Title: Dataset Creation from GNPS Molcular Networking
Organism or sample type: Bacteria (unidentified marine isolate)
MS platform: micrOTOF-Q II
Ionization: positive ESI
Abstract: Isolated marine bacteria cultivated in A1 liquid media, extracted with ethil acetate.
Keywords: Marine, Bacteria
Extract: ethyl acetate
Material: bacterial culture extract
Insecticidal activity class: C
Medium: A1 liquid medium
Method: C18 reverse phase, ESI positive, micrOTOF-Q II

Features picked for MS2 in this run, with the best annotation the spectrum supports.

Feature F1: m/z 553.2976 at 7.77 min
107.0494	2228 "C7H7O+"
136.0747	1203 "C8H10NO+"
277.1550	10000
278.1578	1425
Interpretation: Composition C30H41N4O6+; not identified further. (p = 0.99)

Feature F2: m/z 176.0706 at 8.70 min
102.0452	1036
103.0522	4827 "C8H7+"
104.0528	1298
117.0544	524
118.0647	3101 "C8H8N+"
128.0467	477
130.0638	10000 "C9H8N+"
131.0667	1381
Interpretation: C10H10NO2+; most likely C10H9NO2 as [M+H]+. No structure assigned. (p = 0.96).
Ranked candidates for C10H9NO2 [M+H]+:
- 0.34 Indole-3-acetic acid, O=C(O)Cc1c[nH]c2ccccc12
- 0.66 something else

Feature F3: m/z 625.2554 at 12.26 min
121.0644	1248 "C8H9O+"
263.0721	434
265.0855	538 "C17H13O3+"
282.0872	1212
291.0649	684 "C18H11O4+"
297.1172	550
323.0924	1597
324.0956	471
460.1730	2678 "C27H26NO6+"
461.1804	839 "C30H25N2O3+"
488.1688	10000 "C28H26NO7+"
489.1714	3337
490.1754	497
625.2513	506 "C36H37N2O8+ precursor"
Interpretation: C36H37N2O8+; most likely C36H36N2O8 as [M+H]+. No structure assigned. (p = 0.99).
Ranked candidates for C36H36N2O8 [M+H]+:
- 0.11 Cannabisin D, COc1cc(C2c3cc(O)c(OC)cc3C=C(C(=O)NCCc3ccc(O)cc3)C2C(=O)NCCc2ccc(O)cc2)ccc1O
- 0.05 COc1cc(C2c3cc(O)c(OC)cc3C(=CC(=O)NCCc3ccc(O)cc3)C2C(=O)NCCc2ccc(O)cc2)ccc1O
- 0.03 Grossamide or its isomer, COc1cc(C2Oc3c(OC)cc(C=CC(=O)NCCc4ccc(O)cc4)cc3C2C(=O)NCCc2ccc(O)cc2)ccc1O
- 0.03 COc1cc(C=C(C(=O)NCCc2ccc(O)cc2)C(=Cc2ccc(O)c(OC)c2)C(=O)NCCc2ccc(O)cc2)ccc1O
- 0.78 something else

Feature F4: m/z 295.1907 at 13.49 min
91.0511	1838
92.0606	915
93.0681	1365 "C7H9+"
97.0587	516
105.0680	10000 "C8H9+"
107.0805	3884
109.0949	1323
116.0642	940
117.0696	3120 "C9H9+"
118.0693	690
119.0831	2754 "C9H11+"
121.0927	840
122.0926	657
129.0654	1356
130.0772	923
131.0835	840 "C10H11+"
133.0997	1339 "C10H13+"
145.1040	1705
161.0955	616 "C11H13O+"
205.1149	674
217.1451	724
249.1918	649
259.1749	1273
260.1693	499
266.1075	790
277.1795	5400 "C17H25O3+"
278.0671	624
278.1838	1031
Interpretation: Composition C17H27O4+; not identified further. (p = 0.92)

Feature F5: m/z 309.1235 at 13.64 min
105.0332	10000 "C7H5O+"
106.0339	576
115.0526	707 "C9H7+"
130.0623	909
263.1215	1973
264.1136	845
291.1061	404
294.0743	1174
Interpretation: C18H17N2O3+; most likely C18H16N2O3 as [M+H]+. No structure assigned. (p = 0.92).
Ranked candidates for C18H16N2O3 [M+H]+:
- 0.43 N-Benzoyl-L-Tryptophan, O=C(NC(Cc1c[nH]c2ccccc12)C(=O)O)c1ccccc1
- 0.57 something else

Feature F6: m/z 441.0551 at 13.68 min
105.0686	502 "C8H9+"
282.0086	399
296.0235	653
303.0314	712
311.0366	475
315.0477	497
321.1281	469
323.0243	831
327.0345	329
331.0132	610
333.0260	432
339.1024	356
343.0374	378
351.0250	1020
359.0131	1300
369.1409	399
377.0179	378
379.0237	2559 "C17H10ClF2N2O4+"
381.0176	329 "C15H8ClF2N4O4+"
382.0237	437
393.1079	367
394.3121	664
395.3066	497
422.1278	421
423.0471	3232 "C18H11ClF3N4O3+"
425.0304	567
439.2302	421
441.0573	10000 "C18H13ClF3N4O4+ precursor"
Interpretation: C18H12ClF3N4O4, seen as [M+H]+; assigned to Delafloxacin, Nc1nc(-n2cc(C(=O)O)c(=O)c3cc(F)c(N4CC(O)C4)c(Cl)c32)c(F)cc1F. (p = 1.00).
Ranked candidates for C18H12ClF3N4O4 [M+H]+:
- 1.00 Delafloxacin, Nc1nc(-n2cc(C(=O)O)c(=O)c3cc(F)c(N4CC(O)C4)c(Cl)c32)c(F)cc1F
- 0.00 something else

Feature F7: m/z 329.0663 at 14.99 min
283.0617	10000 "C16H11O5+"
284.0631	2078
296.0302	1438
311.0549	2433 "C17H11O6+"
312.0565	718
329.0668	640 "C17H13O7+ precursor"
Interpretation: C17H13O7+; most likely C17H12O7 as [M+H]+. No structure assigned. (p = 0.95)

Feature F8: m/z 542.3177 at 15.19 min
109.1021	469 "C8H13+"
327.2178	1486
345.2267	10000 "C18H33O6+"
346.2293	1847
Interpretation: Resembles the [M+NH4]+ spectrum of *OCC1OC(OC2OC(CO)C(O)C(O)C2O)C(O)C(O)C1O with * = one 11:0 acyl chain (m/z 528.3015); the precursor differs by +CH2. (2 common, 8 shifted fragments) Likely C24H44O12, observed as [M+NH4]+. Treat the relationship as a lead only.

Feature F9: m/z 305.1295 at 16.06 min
103.0530	2051 "C8H7+"
115.0537	788 "C9H7+"
116.0511	671
130.0644	10000 "C9H8N+"
131.0660	770
142.0660	1443 "C10H8N+"
143.0694	519
Interpretation: C19H17N2O2+; most likely C19H16N2O2 as [M+H]+. No structure assigned. (p = 0.96).
Ranked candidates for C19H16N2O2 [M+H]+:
- 0.17 O=C(Cc1c[nH]c2ccccc12)OCc1c[nH]c2ccccc12 (in silico)
- 0.11 2-(Indol-3-ylmethyl)indol-3-ylacetic acid, O=C(O)Cc1c(Cc2c[nH]c3ccccc23)[nH]c2ccccc12
- 0.72 something else

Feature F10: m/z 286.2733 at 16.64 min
100.0725	467
268.2630	10000 "C17H34NO+"
269.2647	1718
286.2725	3113 "C17H36NO2+ precursor"
Interpretation: C17H36NO2+; most likely C17H35NO2 as [M+H]+. No structure assigned. (p = 0.91)

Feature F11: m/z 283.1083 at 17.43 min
116.0475	1606 "C8H6N+"
144.0454	2664 "C9H6NO+"
265.0986	10000 "C16H13N2O2+"
266.1013	2269
283.1092	1153 "C16H15N2O3+ precursor"
Interpretation: Ion formula probably C16H15N2O3+. (p = 0.68)

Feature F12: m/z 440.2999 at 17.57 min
327.2324	10000 "C22H31O2+"
328.2346	2008
345.2415	3000 "C22H33O3+"
346.2466	774
363.2589	507
Interpretation: C24H42NO6+; most likely C24H38O6 as [M+NH4]+. No structure assigned. Class: Steroids and steroid derivatives. (p = 0.99)

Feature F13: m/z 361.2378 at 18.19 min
91.0524	1954 "C7H7+"
103.0479	1390
105.0361	1672
107.0834	1448 "C8H11+"
109.0634	3872 "C7H9O+"
117.0645	1860
119.0861	1578 "C9H11+"
143.0854	1241 "C11H11+"
267.1805	1071
269.1900	3083 "C19H25O+"
279.2007	1766
283.3063	1260
297.2184	10000 "C21H29O+"
298.1119	1448
298.2209	4211
301.1263	1448
307.2009	1316 "C22H27O+"
315.2209	2500
316.2301	1090
325.2160	7783 "C22H29O2+"
326.2182	2632
330.0824	1466
342.0762	1053
343.2268	7705 "C22H31O3+"
344.2299	2612
345.2336	1448
346.1412	1128
361.2368	7388 "C22H33O4+ precursor"
Interpretation: Composition C22H33O4+; not identified further. (p = 0.97)

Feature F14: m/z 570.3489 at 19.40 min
355.2484	4197
356.2484	742
373.2578	10000 "C20H37O6+"
374.2585	1421
Interpretation: C26H52NO12+; most likely C26H48O12 as [M+NH4]+. No structure assigned. (p = 0.92)

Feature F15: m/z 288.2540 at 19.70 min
88.0730	522
89.0323	611
89.0828	536
91.0495	1267
103.0544	775 "C8H7+"
106.0855	10000 "C4H12NO2+"
107.0887	432
109.0955	626
141.0691	566
142.0739	656
144.0829	492
183.0870	507
183.8131	477
249.1210	671
249.2693	581
258.0018	477
269.0937	551
270.0727	477
270.2410	656 "C16H32NO2+"
272.1057	566
273.1257	447
274.0955	626
286.1620	641
286.2921	924
Interpretation: C16H34NO3+; most likely C16H33NO3 as [M+H]+. No structure assigned. (p = 0.91).
Ranked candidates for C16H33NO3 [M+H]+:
- 0.32 Lauryl diethanolamide, CCCCCCCCCCCC(=O)N(CCO)CCO
- 0.05 N-(1,3-dihydroxybutan-2-yl)dodecanamide, CCCCCCCCCCCC(=O)NC(CO)C(C)O
- 0.63 something else

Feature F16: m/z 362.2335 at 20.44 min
98.0579	484 "C5H8NO+"
108.0544	426
126.0525	643 "C6H8NO2+"
280.2247	5820 "C17H30NO2+"
281.2298	933
298.2372	10000 "C17H32NO3+"
299.2411	2140
326.2133	1279 "C18H32NO2S+"
344.2223	2703 "C18H34NO3S+"
345.2245	885
Interpretation: C18H36NO4S+; most likely C18H35NO4S as [M+H]+. No structure assigned. (p = 0.93).
Ranked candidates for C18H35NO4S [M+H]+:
- 0.13 C[S+]([O-])CCCNC(=O)CCCCCCCCCCCCC(=O)O (in silico)
- 0.87 something else

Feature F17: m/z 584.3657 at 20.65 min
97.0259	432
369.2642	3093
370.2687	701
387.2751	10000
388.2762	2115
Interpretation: The ion is best explained as C27H54NO12+.

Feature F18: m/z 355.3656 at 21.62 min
311.3119	408
324.3221	9692 "C21H42NO+"
325.3248	1917
338.3392	1826 "C22H44NO+"
339.3372	574 "C21H43N2O+"
355.3671	10000 "C22H47N2O+ precursor"
Interpretation: C22H47N2O+; most likely C22H46N2O as [M+H]+. No structure assigned. (p = 0.95)

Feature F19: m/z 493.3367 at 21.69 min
95.0822	834
97.0247	727
109.0293	488 "C6H5O2+"
145.0474	519 "C6H9O4+"
383.2784	10000 "C22H39O5+"
384.2810	2028
385.2782	595
401.2887	3315 "C22H41O6+"
402.2859	1180
Interpretation: C25H49O9+; most likely C25H48O9 as [M+H]+. No structure assigned. (p = 0.96).
Ranked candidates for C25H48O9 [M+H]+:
- 0.24 CCCCCCCCCCCCCCCC(=O)OCC1OC(OCC(O)CO)C(O)C(O)C1O
- 0.04 CCCCCCCCCCCCCCCC(=O)OCC1OC(OC(CO)CO)C(O)C(O)C1O (in silico)
- 0.72 something else

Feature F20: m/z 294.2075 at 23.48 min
91.0507	1925
103.0533	1317 "C8H7+"
105.0687	10000 "C8H9+"
106.0691	938
107.0938	652
109.0637	907 "C7H9O+"
115.0547	931 "C9H7+"
117.0710	1826 "C9H9+"
118.0769	1597
119.0814	1478
121.0629	1019 "C8H9O+"
123.0469	515
128.0644	1422
131.0815	882
133.0938	3298
135.0795	503 "C9H11O+"
137.0652	1559
142.0759	882
145.0658	714 "C10H9O+"
146.0765	994
161.0961	3032 "C11H13O+"
162.1032	497
163.0983	553
175.1125	839 "C12H15O+"
179.1068	652 "C11H15O2+"
221.1185	745 "C13H17O3+"
222.1080	509
277.1844	410
Interpretation: Composition C17H28NO3+; not identified further. (p = 0.99)

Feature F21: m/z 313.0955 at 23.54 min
265.0764	521
266.0813	3389
267.0913	2245 "C19H11N2+"
268.0924	613
269.0932	194
294.0768	611
295.0870	2810 "C20H11N2O+"
296.0958	752
313.0980	10000 "C20H13N2O2+ precursor"
Interpretation: C20H13N2O2+; most likely C20H12N2O2 as [M+H]+. No structure assigned. (p = 0.96).
Ranked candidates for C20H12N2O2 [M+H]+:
- 0.19 5,8-dihydroquinolino[4,3-b]acridine-6,13-dione, O=c1c2ccccc2[nH]c2cc3c(=O)[nH]c4ccccc4c3cc12
- 0.13 5,12-dihydroquinolino[4,3-j]phenanthridine-6,13-dione, O=c1[nH]c2ccccc2c2cc3c(=O)[nH]c4ccccc4c3cc12
- 0.10 O=c1[nH]c2ccccc2c2c1c(=O)[nH]c1c3ccccc3ccc12
- 0.07 Quinacridone, O=c1c2ccccc2[nH]c2cc3c(=O)c4ccccc4[nH]c3cc12
- 0.04 5,13-dihydroquinolino[2,3-a]acridine-8,14-dione, O=c1c2ccccc2[nH]c2c1ccc1[nH]c3ccccc3c(=O)c12
- 0.47 something else

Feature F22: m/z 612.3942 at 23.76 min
397.2969	2834
398.2993	880
415.3046	10000 "C23H43O6+"
416.3082	2598
417.3083	413
Interpretation: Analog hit: *OCC1OC(OC2OC(CO)C(O)C(O)C2O)C(O)C(O)C1O with * = one 11:0 acyl chain | [M+NH4]+ | delta +84.0939 | +C6H12. 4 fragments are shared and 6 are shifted. That gives C29H54O12 ([M+NH4]+). The link is tentative.
